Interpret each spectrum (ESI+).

{"id": "F1", "precursor_mz": 661.3083, "charge": "1+", "peaks": [[177.0531, 97], [225.1151, 48], [241.1306, 78], [265.1546, 85], [269.1245, 165], [270.1327, 119, "C7H21N5O4P+"], [337.0527, 211], [338.0562, 44], [349.0905, 637], [350.0933, 99], [351.0656, 51], [643.2968, 100, "C35H41FN6O3P+ (H2O lost)"], [644.2976, 50], [661.3076, 999, "precursor"]]}
Ion C35H43FN6O4P+; neutral C35H42FN6O4P, RDBE 18; structure open. tR 89 s.

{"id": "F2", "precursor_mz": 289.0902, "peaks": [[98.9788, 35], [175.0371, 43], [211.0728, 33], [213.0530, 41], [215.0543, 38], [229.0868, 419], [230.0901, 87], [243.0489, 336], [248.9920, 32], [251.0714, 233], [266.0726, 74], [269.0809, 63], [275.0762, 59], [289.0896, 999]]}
No confident match or formula. tR 56 s.

{"id": "F3", "precursor_mz": 152.1074, "charge": "1+", "peaks": [[121.0649, 999, "C8H9O+ (CH5N lost)"], [152.1073, 510, "precursor"]]}
The ion is C9H14NO+. Confidence 1.00. tR 35 s.

{"id": "F4", "precursor_mz": 279.0500, "charge": "1+", "peaks": [[77.0371, 86], [91.0543, 73, "C7H7+"], [98.9727, 73], [105.0338, 999, "C7H5O+"], [112.0864, 57], [121.0195, 58], [145.0282, 61, "C9H5O2+"], [147.0481, 58], [157.0520, 61], [161.0648, 57], [221.0674, 57], [247.0792, 64], [266.0982, 65], [275.0738, 129]]}
The ion is C13H11O7+. Confidence 0.92. tR 69 s.

{"id": "F5", "precursor_mz": 166.0866, "charge": "1+", "peaks": [[103.0550, 48, "C8H7+ (CH5NO2 lost)"], [120.0805, 999, "C8H10N+ (CH2O2 lost)"], [121.0840, 44], [150.0912, 144], [166.0867, 195, "precursor"]]}
The ion is C9H12NO2+. Class: Carboxylic acids and derivatives. Confidence 1.00. tR 30 s.

{"id": "F6", "precursor_mz": 351.1664, "charge": "1+", "peaks": [[116.0700, 47, "C5H10NO2+"], [117.0336, 84, "C8H5O+"], [123.0551, 49, "C6H7N2O+"], [145.0292, 231, "C9H5O2+"], [171.1420, 31], [175.1195, 308, "C6H15N4O2+"], [177.0545, 708, "C10H9O3+"], [178.0593, 96], [190.0879, 96], [201.0961, 40], [204.0652, 33, "C11H10NO3+"], [349.0898, 313], [349.1393, 48], [351.1675, 999, "precursor"]]}
Ion C16H23N4O5+, likely [M+H]+ of C16H22N4O5; structure open. Confidence 0.90. tR 85 s.
Candidates for C16H22N4O5 [M+H]+, with the chance of each: 13% COc1cc(C=CC(=O)NC(CCCNC(=N)N)C(=O)O)ccc1O (in silico); 87% other

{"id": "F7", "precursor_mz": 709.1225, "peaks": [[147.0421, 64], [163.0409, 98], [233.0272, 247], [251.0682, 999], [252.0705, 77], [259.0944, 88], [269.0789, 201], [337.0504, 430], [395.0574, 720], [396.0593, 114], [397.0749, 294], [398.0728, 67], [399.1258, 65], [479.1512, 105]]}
No confident match or formula. tR 50 s.

{"id": "F8", "precursor_mz": 342.1187, "charge": "1+", "peaks": [[147.0445, 414, "C9H7O2+"], [148.0757, 194, "C9H10NO+"], [149.0830, 129, "C9H11NO+•"], [150.0915, 324, "C9H12NO+"], [206.0819, 132, "C11H12NO3+"], [232.0997, 170], [234.0750, 187], [236.0920, 155, "C12H14NO4+"], [250.1088, 266], [260.0925, 120, "C14H14NO4+ (CH6O4 lost)"], [278.1038, 191], [306.0981, 263, "C15H16NO6+ (2 H2O lost)"], [324.1087, 999, "C15H18NO7+ (H2O lost)"], [325.1142, 182]]}
Ion C15H20NO8+, likely [M+H]+ of C15H19NO8; structure open. Confidence 0.94. tR 82 s.
Candidates for C15H19NO8 [M+H]+, with the chance of each: 8% O=C(O)C(Cc1ccc(O)cc1)N=CC1(O)OCC(O)C(O)C1O; 4% CN(CC(O)c1cccc(O)c1)C(=O)CC(O)(CC(=O)O)C(=O)O; 88% other

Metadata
Organism or sample type: Citrus sinensis
Acquired on: maXis 4G
Preparation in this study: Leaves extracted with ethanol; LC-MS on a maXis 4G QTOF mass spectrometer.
Method: maXis 4G LC-MS
Material: leaf
Extract: ethanol
Data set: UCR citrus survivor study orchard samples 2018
